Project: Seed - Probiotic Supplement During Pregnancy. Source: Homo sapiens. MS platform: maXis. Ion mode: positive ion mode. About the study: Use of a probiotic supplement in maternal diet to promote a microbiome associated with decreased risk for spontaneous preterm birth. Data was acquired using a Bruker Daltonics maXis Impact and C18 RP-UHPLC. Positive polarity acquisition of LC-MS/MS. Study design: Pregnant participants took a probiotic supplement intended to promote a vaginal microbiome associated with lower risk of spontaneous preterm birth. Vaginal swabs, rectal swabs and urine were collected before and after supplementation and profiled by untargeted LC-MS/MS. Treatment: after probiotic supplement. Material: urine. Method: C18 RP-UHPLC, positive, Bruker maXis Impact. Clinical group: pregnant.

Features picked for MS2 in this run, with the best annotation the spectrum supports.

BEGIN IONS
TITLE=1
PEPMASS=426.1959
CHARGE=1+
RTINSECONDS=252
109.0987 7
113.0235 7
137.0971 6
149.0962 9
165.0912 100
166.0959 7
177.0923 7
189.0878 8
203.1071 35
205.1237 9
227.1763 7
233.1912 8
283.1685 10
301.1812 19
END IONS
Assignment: The ion is C21H32NO6S+.
Peaks:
- m/z 113.0235 C5H5O3+
- m/z 137.0971 C9H13O+
- m/z 149.0962 C10H13O+
- m/z 165.0912 C10H13O2+
- m/z 177.0923 C11H13O2+
- m/z 203.1071 C13H15O2+
- m/z 205.1237 C13H17O2+
- m/z 233.1912 C16H25O+
- m/z 301.1812 C19H25O3+

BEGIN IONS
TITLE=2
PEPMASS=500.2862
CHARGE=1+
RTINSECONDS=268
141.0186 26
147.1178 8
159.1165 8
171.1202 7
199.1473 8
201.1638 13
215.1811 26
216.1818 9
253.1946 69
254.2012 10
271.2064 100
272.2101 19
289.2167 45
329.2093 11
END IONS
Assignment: C25H42NO9+; most likely C25H38O9 as [M+NH4]+. No structure assigned. Class: Steroids and steroid derivatives.
Chance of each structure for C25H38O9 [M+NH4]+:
- 11-beta-hydroxyandrosterone-3-glucuronide, CC12CC(O)C3C(CCC4CC(OC5OC(C(=O)O)C(O)C(O)C5O)CCC43C)C1CCC2=O 0.23
- none of these 0.77
Peaks:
- m/z 141.0186 C6H5O4+
- m/z 147.1178 C11H15+
- m/z 159.1165 C12H15+
- m/z 201.1638 C15H21+
- m/z 271.2064 C19H27O+
- m/z 289.2167 C19H29O2+

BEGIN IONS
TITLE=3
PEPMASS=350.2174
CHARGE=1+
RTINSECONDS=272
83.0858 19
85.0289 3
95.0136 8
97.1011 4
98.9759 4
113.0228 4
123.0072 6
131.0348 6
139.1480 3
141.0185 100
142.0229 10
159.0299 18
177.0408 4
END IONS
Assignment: C16H32NO7+; most likely C16H28O7 as [M+NH4]+. No structure assigned. Class: Organooxygen compounds.
Chance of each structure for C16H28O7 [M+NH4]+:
- CC1CCC(C(C)C)C(OC2OC(C(=O)O)C(O)C(O)C2O)C1 0.27
- none of these 0.73
Peaks:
- m/z 83.0858 C6H11+
- m/z 95.0136 C5H3O2+
- m/z 97.1011 C7H13+
- m/z 113.0228 C5H5O3+
- m/z 131.0348 C5H7O4+
- m/z 141.0185 C6H5O4+
- m/z 159.0299 C6H7O5+

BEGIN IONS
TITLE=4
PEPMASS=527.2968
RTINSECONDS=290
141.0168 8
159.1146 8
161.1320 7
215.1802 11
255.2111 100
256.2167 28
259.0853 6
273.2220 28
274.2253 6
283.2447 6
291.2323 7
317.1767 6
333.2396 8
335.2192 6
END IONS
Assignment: No confident match or formula.

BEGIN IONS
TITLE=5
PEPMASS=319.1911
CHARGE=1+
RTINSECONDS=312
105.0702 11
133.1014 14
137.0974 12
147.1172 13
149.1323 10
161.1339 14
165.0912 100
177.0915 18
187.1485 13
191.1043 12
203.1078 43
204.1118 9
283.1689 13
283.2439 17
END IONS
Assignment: The ion is C19H27O4+.
Peaks:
- m/z 105.0702 C8H9+
- m/z 133.1014 C10H13+
- m/z 137.0974 C9H13O+
- m/z 147.1172 C11H15+
- m/z 149.1323 C11H17+
- m/z 161.1339 C12H17+
- m/z 165.0912 C10H13O2+
- m/z 177.0915 C11H13O2+
- m/z 187.1485 C14H19+
- m/z 203.1078 C13H15O2+

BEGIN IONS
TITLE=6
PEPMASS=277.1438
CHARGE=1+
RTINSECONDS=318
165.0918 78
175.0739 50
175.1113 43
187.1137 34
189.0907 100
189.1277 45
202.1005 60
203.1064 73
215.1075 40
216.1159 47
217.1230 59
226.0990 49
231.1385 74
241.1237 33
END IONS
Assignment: The ion is C16H21O4+.
Chance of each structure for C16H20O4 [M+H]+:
- CC(=CCC1=C(C)C(=O)C(C)=C(C)C1=O)CCC(=O)O 0.15
- CC1=C(C)C(=O)C(CCC2(C)CCC(=O)O2)=C(C)C1=O 0.09
- C=CCC1=C(C)C(=O)C(C(C)(C)CC(=O)O)=C(C)C1=O 0.04
- none of these 0.72
Peaks:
- m/z 165.0918 C10H13O2+
- m/z 175.1113 C12H15O+
- m/z 189.0907 C12H13O2+
- m/z 189.1277 C13H17O+
- m/z 203.1064 C13H15O2+
- m/z 215.1075 C14H15O2+
- m/z 216.1159 C14H16O2+•
- m/z 217.1230 C14H17O2+
- m/z 226.0990 C15H14O2+•
- m/z 231.1385 C15H19O2+
- m/z 241.1237 C16H17O2+
